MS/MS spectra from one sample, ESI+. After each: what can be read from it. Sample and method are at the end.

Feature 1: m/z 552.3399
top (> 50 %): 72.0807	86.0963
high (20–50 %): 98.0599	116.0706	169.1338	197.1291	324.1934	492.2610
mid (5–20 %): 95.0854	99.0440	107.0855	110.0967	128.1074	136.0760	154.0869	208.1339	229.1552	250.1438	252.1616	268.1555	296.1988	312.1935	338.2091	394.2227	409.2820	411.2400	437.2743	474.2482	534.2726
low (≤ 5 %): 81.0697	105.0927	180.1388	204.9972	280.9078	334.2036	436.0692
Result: Likely formula C27H45N5O7 ([M+H]+, ion C27H46N5O7+). tR 5.8 min.
Peak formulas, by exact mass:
m/z 437.2743 C22H37N4O5+
m/z 394.2227 C21H32NO6+
m/z 338.2091 C19H30O5+•
m/z 324.1934 C18H28O5+•
m/z 250.1438 C14H20NO3+
m/z 229.1552 C11H21N2O3+
m/z 208.1339 C12H18NO2+
m/z 197.1291 C10H17N2O2+
m/z 180.1388 C11H18NO+
m/z 169.1338 C9H17N2O+
m/z 154.0869 C8H12NO2+
m/z 136.0760 C8H10NO+
m/z 128.1074 C7H14NO+
m/z 116.0706 C5H10NO2+
m/z 110.0967 C7H12N+
m/z 107.0855 C8H11+
m/z 99.0440 C5H7O2+
m/z 98.0599 C5H8NO+
m/z 95.0854 C7H11+
m/z 86.0963 C5H12N+
m/z 81.0697 C6H9+
m/z 72.0807 C4H10N+

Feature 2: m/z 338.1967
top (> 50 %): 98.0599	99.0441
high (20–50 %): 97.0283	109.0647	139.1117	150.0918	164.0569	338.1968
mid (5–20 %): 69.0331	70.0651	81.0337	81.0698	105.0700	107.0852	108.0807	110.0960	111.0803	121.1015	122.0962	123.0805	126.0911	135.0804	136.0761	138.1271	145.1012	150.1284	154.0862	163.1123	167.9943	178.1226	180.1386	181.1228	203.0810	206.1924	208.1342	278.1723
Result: Ion formula C18H28NO5+; adduct and structure open. tR 5.8 min.
Ranked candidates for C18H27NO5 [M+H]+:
CC(=O)OC(C)C=CC(=O)NC1CCC(CC=C(C)C=O)OC1C, p=0.25
not listed, p=0.75
Peak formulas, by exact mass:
m/z 338.1968 C18H28NO5+ (precursor)
m/z 181.1228 C11H17O2+
m/z 180.1386 C11H18NO+
m/z 178.1226 C11H16NO+
m/z 163.1123 C11H15O+
m/z 154.0862 C8H12NO2+
m/z 150.1284 C10H16N+
m/z 150.0918 C9H12NO+
m/z 145.1012 C11H13+
m/z 139.1117 C9H15O+
m/z 138.1271 C9H16N+
m/z 136.0761 C8H10NO+
m/z 135.0804 C9H11O+
m/z 126.0911 C7H12NO+
m/z 123.0805 C8H11O+
m/z 122.0962 C8H12N+
m/z 121.1015 C9H13+
m/z 111.0803 C7H11O+
m/z 110.0960 C7H12N+
m/z 109.0647 C7H9O+
m/z 108.0807 C7H10N+
m/z 107.0852 C8H11+
m/z 105.0700 C8H9+
m/z 99.0441 C5H7O2+
m/z 98.0599 C5H8NO+
m/z 97.0283 C5H5O2+
m/z 81.0698 C6H9+
m/z 81.0337 C5H5O+
m/z 70.0651 C4H8N+
m/z 69.0331 C4H5O+

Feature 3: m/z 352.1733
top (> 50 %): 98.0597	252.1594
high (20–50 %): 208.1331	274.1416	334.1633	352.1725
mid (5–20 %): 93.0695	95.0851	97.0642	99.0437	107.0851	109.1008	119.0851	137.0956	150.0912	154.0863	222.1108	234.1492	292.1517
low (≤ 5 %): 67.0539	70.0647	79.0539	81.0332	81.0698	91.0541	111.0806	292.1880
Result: Ion formula C16H27NNaO6+; adduct and structure open. This ion alone may not settle the call. tR 5.9 min.
Peak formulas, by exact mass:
m/z 352.1725 C16H27NNaO6+ (precursor)
m/z 334.1633 C16H25NNaO5+
m/z 292.1517 C14H23NNaO4+
m/z 274.1416 C14H21NNaO3+
m/z 252.1594 C14H22NO3+
m/z 234.1492 C14H20NO2+
m/z 222.1108 C10H17NNaO3+
m/z 208.1331 C12H18NO2+
m/z 154.0863 C8H12NO2+
m/z 150.0912 C9H12NO+
m/z 137.0956 C9H13O+
m/z 119.0851 C9H11+
m/z 109.1008 C8H13+
m/z 107.0851 C8H11+
m/z 99.0437 C5H7O2+
m/z 98.0597 C5H8NO+
m/z 97.0642 C6H9O+
m/z 95.0851 C7H11+
m/z 93.0695 C7H9+
m/z 91.0541 C7H7+
m/z 81.0698 C6H9+
m/z 79.0539 C6H7+

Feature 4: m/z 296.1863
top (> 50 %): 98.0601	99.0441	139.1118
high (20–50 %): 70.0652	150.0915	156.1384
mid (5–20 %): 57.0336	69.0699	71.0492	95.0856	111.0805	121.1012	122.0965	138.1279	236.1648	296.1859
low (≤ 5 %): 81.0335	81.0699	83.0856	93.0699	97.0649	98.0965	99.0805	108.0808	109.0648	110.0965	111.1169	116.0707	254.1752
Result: Best ion formula, uncertain: C16H26NO4+. tR 5.9 min.
Peak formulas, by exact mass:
m/z 296.1859 C16H26NO4+ (precursor)
m/z 236.1648 C14H22NO2+
m/z 156.1384 C9H18NO+
m/z 150.0915 C9H12NO+
m/z 139.1118 C9H15O+
m/z 138.1279 C9H16N+
m/z 122.0965 C8H12N+
m/z 121.1012 C9H13+
m/z 111.0805 C7H11O+
m/z 99.0441 C5H7O2+
m/z 98.0601 C5H8NO+
m/z 97.0649 C6H9O+
m/z 95.0856 C7H11+
m/z 93.0699 C7H9+
m/z 83.0856 C6H11+
m/z 81.0699 C6H9+
m/z 71.0492 C4H7O+
m/z 70.0652 C4H8N+
m/z 69.0699 C5H9+
m/z 57.0336 C3H5O+

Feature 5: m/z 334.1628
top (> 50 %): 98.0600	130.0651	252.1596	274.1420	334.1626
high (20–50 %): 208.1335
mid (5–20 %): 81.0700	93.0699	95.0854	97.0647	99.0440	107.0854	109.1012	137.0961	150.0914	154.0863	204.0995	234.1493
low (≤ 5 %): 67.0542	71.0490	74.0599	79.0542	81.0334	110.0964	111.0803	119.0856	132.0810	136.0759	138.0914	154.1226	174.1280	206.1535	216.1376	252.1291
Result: Likely formula C16H25NO5 ([M+Na]+, ion C16H25NNaO5+). tR 5.9 min.
Peak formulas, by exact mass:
m/z 334.1626 C16H25NNaO5+ (precursor)
m/z 274.1420 C14H21NNaO3+
m/z 252.1596 C14H22NO3+
m/z 234.1493 C14H20NO2+
m/z 208.1335 C12H18NO2+
m/z 204.0995 C10H15NNaO2+
m/z 154.0863 C8H12NO2+
m/z 150.0914 C9H12NO+
m/z 137.0961 C9H13O+
m/z 130.0651 C9H8N+
m/z 119.0856 C9H11+
m/z 110.0964 C7H12N+
m/z 109.1012 C8H13+
m/z 107.0854 C8H11+
m/z 99.0440 C5H7O2+
m/z 98.0600 C5H8NO+
m/z 97.0647 C6H9O+
m/z 95.0854 C7H11+
m/z 93.0699 C7H9+
m/z 81.0700 C6H9+
m/z 79.0542 C6H7+

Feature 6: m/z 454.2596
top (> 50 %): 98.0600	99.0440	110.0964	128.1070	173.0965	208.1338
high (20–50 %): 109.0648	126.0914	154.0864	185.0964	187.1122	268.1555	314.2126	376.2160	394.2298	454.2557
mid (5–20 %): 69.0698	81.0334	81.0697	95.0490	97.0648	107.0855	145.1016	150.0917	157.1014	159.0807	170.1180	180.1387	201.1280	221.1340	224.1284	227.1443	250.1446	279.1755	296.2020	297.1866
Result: Ion formula C27H36NO5+; adduct and structure open. tR 5.9 min.
Peak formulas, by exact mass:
m/z 454.2557 C27H36NO5+ (precursor)
m/z 314.2126 C20H28NO2+
m/z 296.2020 C20H26NO+
m/z 279.1755 C20H23O+
m/z 268.1555 C14H22NO4+
m/z 250.1446 C14H20NO3+
m/z 224.1284 C12H18NO3+
m/z 208.1338 C12H18NO2+
m/z 201.1280 C14H17O+
m/z 187.1122 C13H15O+
m/z 185.0964 C13H13O+
m/z 180.1387 C11H18NO+
m/z 173.0965 C12H13O+
m/z 170.1180 C9H16NO2+
m/z 159.0807 C11H11O+
m/z 157.1014 C12H13+
m/z 154.0864 C8H12NO2+
m/z 150.0917 C9H12NO+
m/z 145.1016 C11H13+
m/z 128.1070 C7H14NO+
m/z 126.0914 C7H12NO+
m/z 110.0964 C7H12N+
m/z 109.0648 C7H9O+
m/z 107.0855 C8H11+
m/z 99.0440 C5H7O2+
m/z 98.0600 C5H8NO+
m/z 97.0648 C6H9O+
m/z 95.0490 C6H7O+
m/z 81.0697 C6H9+
m/z 81.0334 C5H5O+
m/z 69.0698 C5H9+

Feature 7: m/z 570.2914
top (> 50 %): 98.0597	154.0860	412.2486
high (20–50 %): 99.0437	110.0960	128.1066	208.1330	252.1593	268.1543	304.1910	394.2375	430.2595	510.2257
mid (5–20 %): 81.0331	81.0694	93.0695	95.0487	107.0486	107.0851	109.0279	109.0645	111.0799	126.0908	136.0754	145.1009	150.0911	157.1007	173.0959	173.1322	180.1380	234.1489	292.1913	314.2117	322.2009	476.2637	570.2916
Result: Ion formula C28H44NO11+; adduct and structure open. tR 5.9 min.
Peak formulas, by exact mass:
m/z 570.2916 C28H44NO11+ (precursor)
m/z 476.2637 C26H38NO7+
m/z 430.2595 C25H36NO5+
m/z 412.2486 C25H34NO4+
m/z 394.2375 C25H32NO3+
m/z 322.2009 C18H28NO4+
m/z 314.2117 C20H28NO2+
m/z 304.1910 C18H26NO3+
m/z 292.1913 C17H26NO3+
m/z 268.1543 C14H22NO4+
m/z 252.1593 C14H22NO3+
m/z 234.1489 C14H20NO2+
m/z 208.1330 C12H18NO2+
m/z 180.1380 C11H18NO+
m/z 173.1322 C13H17+
m/z 173.0959 C12H13O+
m/z 157.1007 C12H13+
m/z 154.0860 C8H12NO2+
m/z 150.0911 C9H12NO+
m/z 145.1009 C11H13+
m/z 136.0754 C8H10NO+
m/z 128.1066 C7H14NO+
m/z 126.0908 C7H12NO+
m/z 111.0799 C7H11O+
m/z 110.0960 C7H12N+
m/z 109.0645 C7H9O+
m/z 109.0279 C6H5O2+
m/z 107.0851 C8H11+
m/z 107.0486 C7H7O+
m/z 99.0437 C5H7O2+
m/z 98.0597 C5H8NO+
m/z 95.0487 C6H7O+
m/z 93.0695 C7H9+
m/z 81.0694 C6H9+
m/z 81.0331 C5H5O+

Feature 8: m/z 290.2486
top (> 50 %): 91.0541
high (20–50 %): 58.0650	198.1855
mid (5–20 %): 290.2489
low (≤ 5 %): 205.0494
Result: Likely formula C19H32NO ([M]+, ion C19H32NO+). Class: Benzene and substituted derivatives. tR 5.9 min.
Ranked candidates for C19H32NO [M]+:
CC(=O)CCCCCCCC[N+](C)(C)Cc1ccccc1 (in silico), p=0.23
not listed, p=0.77
Peak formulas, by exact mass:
m/z 290.2489 C19H32NO+ (precursor)
m/z 198.1855 C12H24NO+
m/z 91.0541 C7H7+
m/z 58.0650 C3H8N+

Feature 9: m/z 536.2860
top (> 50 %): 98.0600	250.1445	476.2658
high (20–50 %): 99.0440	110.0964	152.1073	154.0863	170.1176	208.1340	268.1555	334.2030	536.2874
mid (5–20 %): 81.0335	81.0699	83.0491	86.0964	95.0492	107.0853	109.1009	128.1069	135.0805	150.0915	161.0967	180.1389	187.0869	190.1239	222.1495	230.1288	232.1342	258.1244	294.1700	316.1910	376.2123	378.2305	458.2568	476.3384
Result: Ion formula C28H42NO9+; adduct and structure open. tR 6.0 min.
Peak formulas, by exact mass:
m/z 536.2874 C28H42NO9+ (precursor)
m/z 476.2658 C26H38NO7+
m/z 376.2123 C21H30NO5+
m/z 316.1910 C19H26NO3+
m/z 294.1700 C16H24NO4+
m/z 268.1555 C14H22NO4+
m/z 258.1244 C16H18O3+•
m/z 250.1445 C14H20NO3+
m/z 232.1342 C14H18NO2+
m/z 222.1495 C13H20NO2+
m/z 208.1340 C12H18NO2+
m/z 180.1389 C11H18NO+
m/z 170.1176 C9H16NO2+
m/z 161.0967 C11H13O+
m/z 154.0863 C8H12NO2+
m/z 152.1073 C9H14NO+
m/z 150.0915 C9H12NO+
m/z 135.0805 C9H11O+
m/z 128.1069 C7H14NO+
m/z 110.0964 C7H12N+
m/z 109.1009 C8H13+
m/z 107.0853 C8H11+
m/z 99.0440 C5H7O2+
m/z 98.0600 C5H8NO+
m/z 95.0492 C6H7O+
m/z 86.0964 C5H12N+
m/z 83.0491 C5H7O+
m/z 81.0699 C6H9+
m/z 81.0335 C5H5O+

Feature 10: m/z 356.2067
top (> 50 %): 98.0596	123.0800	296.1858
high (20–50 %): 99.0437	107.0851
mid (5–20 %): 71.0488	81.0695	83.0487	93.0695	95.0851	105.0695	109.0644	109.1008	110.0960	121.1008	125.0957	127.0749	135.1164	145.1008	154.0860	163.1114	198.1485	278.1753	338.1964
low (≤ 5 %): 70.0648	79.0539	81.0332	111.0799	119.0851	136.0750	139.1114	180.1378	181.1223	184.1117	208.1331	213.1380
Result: Ion formula C18H30NO6+; adduct and structure open. tR 6.0 min.
Peak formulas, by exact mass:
m/z 338.1964 C18H28NO5+
m/z 296.1858 C16H26NO4+
m/z 278.1753 C16H24NO3+
m/z 208.1331 C12H18NO2+
m/z 198.1485 C11H20NO2+
m/z 181.1223 C11H17O2+
m/z 163.1114 C11H15O+
m/z 154.0860 C8H12NO2+
m/z 145.1008 C11H13+
m/z 135.1164 C10H15+
m/z 127.0749 C7H11O2+
m/z 125.0957 C8H13O+
m/z 123.0800 C8H11O+
m/z 121.1008 C9H13+
m/z 111.0799 C7H11O+
m/z 110.0960 C7H12N+
m/z 109.1008 C8H13+
m/z 109.0644 C7H9O+
m/z 107.0851 C8H11+
m/z 105.0695 C8H9+
m/z 99.0437 C5H7O2+
m/z 98.0596 C5H8NO+
m/z 95.0851 C7H11+
m/z 93.0695 C7H9+
m/z 83.0487 C5H7O+
m/z 81.0695 C6H9+
m/z 79.0539 C6H7+
m/z 71.0488 C4H7O+
m/z 70.0648 C4H8N+

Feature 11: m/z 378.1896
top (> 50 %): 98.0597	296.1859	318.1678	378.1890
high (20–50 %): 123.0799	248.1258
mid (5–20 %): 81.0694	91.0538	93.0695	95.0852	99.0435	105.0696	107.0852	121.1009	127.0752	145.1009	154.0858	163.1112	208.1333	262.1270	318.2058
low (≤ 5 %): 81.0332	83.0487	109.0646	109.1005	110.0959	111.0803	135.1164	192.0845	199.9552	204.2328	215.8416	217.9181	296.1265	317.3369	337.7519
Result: Ion formula C18H29NNaO6+; adduct and structure open. This ion alone may not settle the call. tR 6.0 min.
Peak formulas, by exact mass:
m/z 378.1890 C18H29NNaO6+ (precursor)
m/z 318.1678 C16H25NNaO4+
m/z 296.1859 C16H26NO4+
m/z 262.1270 C9H21NNaO6+
m/z 248.1258 C12H19NNaO3+
m/z 208.1333 C12H18NO2+
m/z 163.1112 C11H15O+
m/z 154.0858 C8H12NO2+
m/z 145.1009 C11H13+
m/z 135.1164 C10H15+
m/z 127.0752 C7H11O2+
m/z 123.0799 C8H11O+
m/z 121.1009 C9H13+
m/z 110.0959 C7H12N+
m/z 109.1005 C8H13+
m/z 109.0646 C7H9O+
m/z 107.0852 C8H11+
m/z 105.0696 C8H9+
m/z 99.0435 C5H7O2+
m/z 98.0597 C5H8NO+
m/z 95.0852 C7H11+
m/z 93.0695 C7H9+
m/z 91.0538 C7H7+
m/z 83.0487 C5H7O+
m/z 81.0694 C6H9+
m/z 81.0332 C5H5O+

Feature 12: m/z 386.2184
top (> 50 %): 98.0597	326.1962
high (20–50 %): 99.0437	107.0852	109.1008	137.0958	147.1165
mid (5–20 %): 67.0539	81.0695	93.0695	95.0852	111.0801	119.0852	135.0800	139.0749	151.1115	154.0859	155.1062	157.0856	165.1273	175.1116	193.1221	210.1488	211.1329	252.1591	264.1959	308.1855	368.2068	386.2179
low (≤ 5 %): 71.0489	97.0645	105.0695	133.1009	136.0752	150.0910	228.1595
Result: Precursor ion composition C19H32NO7+; no structure assigned. tR 6.0 min.
Peak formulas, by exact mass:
m/z 386.2179 C19H32NO7+ (precursor)
m/z 368.2068 C19H30NO6+
m/z 326.1962 C17H28NO5+
m/z 308.1855 C17H26NO4+
m/z 264.1959 C16H26NO2+
m/z 252.1591 C14H22NO3+
m/z 228.1595 C12H22NO3+
m/z 211.1329 C12H19O3+
m/z 210.1488 C12H20NO2+
m/z 193.1221 C12H17O2+
m/z 175.1116 C12H15O+
m/z 165.1273 C11H17O+
m/z 157.0856 C8H13O3+
m/z 155.1062 C9H15O2+
m/z 154.0859 C8H12NO2+
m/z 151.1115 C10H15O+
m/z 150.0910 C9H12NO+
m/z 147.1165 C11H15+
m/z 139.0749 C8H11O2+
m/z 137.0958 C9H13O+
m/z 136.0752 C8H10NO+
m/z 135.0800 C9H11O+
m/z 133.1009 C10H13+
m/z 119.0852 C9H11+
m/z 111.0801 C7H11O+
m/z 109.1008 C8H13+
m/z 107.0852 C8H11+
m/z 105.0695 C8H9+
m/z 99.0437 C5H7O2+
m/z 98.0597 C5H8NO+
m/z 97.0645 C6H9O+
m/z 95.0852 C7H11+
m/z 93.0695 C7H9+
m/z 81.0695 C6H9+
m/z 71.0489 C4H7O+
m/z 67.0539 C5H7+

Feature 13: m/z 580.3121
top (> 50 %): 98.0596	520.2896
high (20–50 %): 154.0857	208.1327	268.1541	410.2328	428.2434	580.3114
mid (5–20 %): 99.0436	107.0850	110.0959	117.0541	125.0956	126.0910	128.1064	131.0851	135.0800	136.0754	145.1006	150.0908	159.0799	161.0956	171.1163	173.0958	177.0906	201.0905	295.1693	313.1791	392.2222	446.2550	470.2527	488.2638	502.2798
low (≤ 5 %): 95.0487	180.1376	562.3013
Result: Ion formula C30H46NO10+; adduct and structure open. tR 6.0 min.
Peak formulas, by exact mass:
m/z 580.3114 C30H46NO10+ (precursor)
m/z 562.3013 C30H44NO9+
m/z 520.2896 C28H42NO8+
m/z 502.2798 C28H40NO7+
m/z 488.2638 C27H38NO7+
m/z 470.2527 C27H36NO6+
m/z 446.2550 C25H36NO6+
m/z 428.2434 C25H34NO5+
m/z 313.1791 C20H25O3+
m/z 295.1693 C20H23O2+
m/z 268.1541 C14H22NO4+
m/z 208.1327 C12H18NO2+
m/z 201.0905 C13H13O2+
m/z 180.1376 C11H18NO+
m/z 177.0906 C11H13O2+
m/z 173.0958 C12H13O+
m/z 171.1163 C13H15+
m/z 161.0956 C11H13O+
m/z 159.0799 C11H11O+
m/z 154.0857 C8H12NO2+
m/z 150.0908 C9H12NO+
m/z 145.1006 C11H13+
m/z 136.0754 C8H10NO+
m/z 135.0800 C9H11O+
m/z 131.0851 C10H11+
m/z 128.1064 C7H14NO+
m/z 126.0910 C7H12NO+
m/z 125.0956 C8H13O+
m/z 117.0541 C5H9O3+
m/z 110.0959 C7H12N+
m/z 107.0850 C8H11+
m/z 99.0436 C5H7O2+
m/z 98.0596 C5H8NO+
m/z 95.0487 C6H7O+

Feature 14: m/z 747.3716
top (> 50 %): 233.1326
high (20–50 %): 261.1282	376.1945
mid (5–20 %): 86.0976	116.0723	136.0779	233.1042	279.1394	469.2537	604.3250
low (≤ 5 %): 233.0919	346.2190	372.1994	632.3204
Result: Likely formula C39H50N6O9 ([M+H]+, ion C39H51N6O9+). tR 6.1 min.
Ranked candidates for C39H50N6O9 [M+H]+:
CC(C)CC(NC(=O)C(Cc1ccccc1)NC(=O)C1CCC(=O)N1)C(=O)N1CCCC1C(=O)NC(Cc1ccc(O)cc1)C(=O)N1CCCC1C(=O)O (in silico), p=0.18
not listed, p=0.82
Peak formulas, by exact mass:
m/z 261.1282 C19H17O+
m/z 233.1326 C18H17+

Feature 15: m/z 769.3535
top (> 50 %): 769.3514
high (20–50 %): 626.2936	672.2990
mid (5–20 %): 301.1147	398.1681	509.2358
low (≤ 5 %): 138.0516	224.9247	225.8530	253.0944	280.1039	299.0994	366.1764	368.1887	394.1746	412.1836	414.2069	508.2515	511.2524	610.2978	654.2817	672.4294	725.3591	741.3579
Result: Likely formula C39H50N6O9 ([M+Na]+, ion C39H50N6NaO9+). Class: Polypeptides. tR 6.1 min.
Peak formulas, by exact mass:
m/z 769.3514 C39H50N6NaO9+ (precursor)
m/z 672.2990 C34H43N5NaO8+
m/z 626.2936 C33H41N5NaO6+
m/z 414.2069 C27H28NO3+
m/z 280.1039 C11H14N5O4+

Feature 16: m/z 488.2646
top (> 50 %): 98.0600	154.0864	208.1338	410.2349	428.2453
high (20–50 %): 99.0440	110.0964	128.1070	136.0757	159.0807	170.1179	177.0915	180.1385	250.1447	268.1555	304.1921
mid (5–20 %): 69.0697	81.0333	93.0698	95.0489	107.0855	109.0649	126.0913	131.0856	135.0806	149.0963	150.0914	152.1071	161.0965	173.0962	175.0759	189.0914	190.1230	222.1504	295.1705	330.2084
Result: Ion formula C27H38NO7+; adduct and structure open. tR 6.1 min.
Peak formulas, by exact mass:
m/z 295.1705 C20H23O2+
m/z 250.1447 C14H20NO3+
m/z 208.1338 C12H18NO2+
m/z 190.1230 C12H16NO+
m/z 189.0914 C12H13O2+
m/z 180.1385 C11H18NO+
m/z 177.0915 C11H13O2+
m/z 175.0759 C11H11O2+
m/z 173.0962 C12H13O+
m/z 170.1179 C9H16NO2+
m/z 161.0965 C11H13O+
m/z 159.0807 C11H11O+
m/z 154.0864 C8H12NO2+
m/z 152.1071 C9H14NO+
m/z 150.0914 C9H12NO+
m/z 149.0963 C10H13O+
m/z 136.0757 C8H10NO+
m/z 135.0806 C9H11O+
m/z 131.0856 C10H11+
m/z 128.1070 C7H14NO+
m/z 126.0913 C7H12NO+
m/z 110.0964 C7H12N+
m/z 109.0649 C7H9O+
m/z 107.0855 C8H11+
m/z 99.0440 C5H7O2+
m/z 98.0600 C5H8NO+
m/z 95.0489 C6H7O+
m/z 93.0698 C7H9+
m/z 81.0333 C5H5O+
m/z 69.0697 C5H9+

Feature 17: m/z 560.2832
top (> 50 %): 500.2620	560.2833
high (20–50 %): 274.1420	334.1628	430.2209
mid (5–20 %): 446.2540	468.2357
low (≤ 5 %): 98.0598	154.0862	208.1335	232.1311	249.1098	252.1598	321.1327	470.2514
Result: Likely formula C28H43NO9 ([M+Na]+, ion C28H43NNaO9+). tR 6.1 min.
Peak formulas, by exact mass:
m/z 560.2833 C28H43NNaO9+ (precursor)
m/z 500.2620 C26H39NNaO7+
m/z 468.2357 C25H35NNaO6+
m/z 446.2540 C25H36NO6+
m/z 334.1628 C16H25NNaO5+
m/z 274.1420 C14H21NNaO3+
m/z 249.1098 C12H18NaO4+
m/z 208.1335 C12H18NO2+
m/z 98.0598 C5H8NO+

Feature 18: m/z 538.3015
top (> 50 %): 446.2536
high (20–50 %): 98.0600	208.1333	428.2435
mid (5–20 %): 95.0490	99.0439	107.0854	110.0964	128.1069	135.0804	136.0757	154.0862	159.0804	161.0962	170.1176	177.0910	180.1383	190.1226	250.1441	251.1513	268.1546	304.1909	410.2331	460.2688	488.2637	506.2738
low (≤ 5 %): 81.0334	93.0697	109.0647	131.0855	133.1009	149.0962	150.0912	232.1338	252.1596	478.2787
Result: Likely formula C28H43NO9 ([M+H]+, ion C28H44NO9+). tR 6.1 min.
Peak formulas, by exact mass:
m/z 506.2738 C27H40NO8+
m/z 488.2637 C27H38NO7+
m/z 478.2787 C26H40NO7+
m/z 460.2688 C26H38NO6+
m/z 446.2536 C25H36NO6+
m/z 428.2435 C25H34NO5+
m/z 410.2331 C25H32NO4+
m/z 304.1909 C18H26NO3+
m/z 268.1546 C14H22NO4+
m/z 250.1441 C14H20NO3+
m/z 208.1333 C12H18NO2+
m/z 190.1226 C12H16NO+
m/z 180.1383 C11H18NO+
m/z 177.0910 C11H13O2+
m/z 170.1176 C9H16NO2+
m/z 161.0962 C11H13O+
m/z 159.0804 C11H11O+
m/z 154.0862 C8H12NO2+
m/z 150.0912 C9H12NO+
m/z 149.0962 C10H13O+
m/z 136.0757 C8H10NO+
m/z 135.0804 C9H11O+
m/z 128.1069 C7H14NO+
m/z 110.0964 C7H12N+
m/z 107.0854 C8H11+
m/z 99.0439 C5H7O2+
m/z 98.0600 C5H8NO+
m/z 95.0490 C6H7O+

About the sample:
Sample origin: Burkholderia
Mass spectrometer: Orbitrap ID-X
Medium: M9
Extract: butanol
Method: Orbitrap ID-X LC-MS/MS
Study: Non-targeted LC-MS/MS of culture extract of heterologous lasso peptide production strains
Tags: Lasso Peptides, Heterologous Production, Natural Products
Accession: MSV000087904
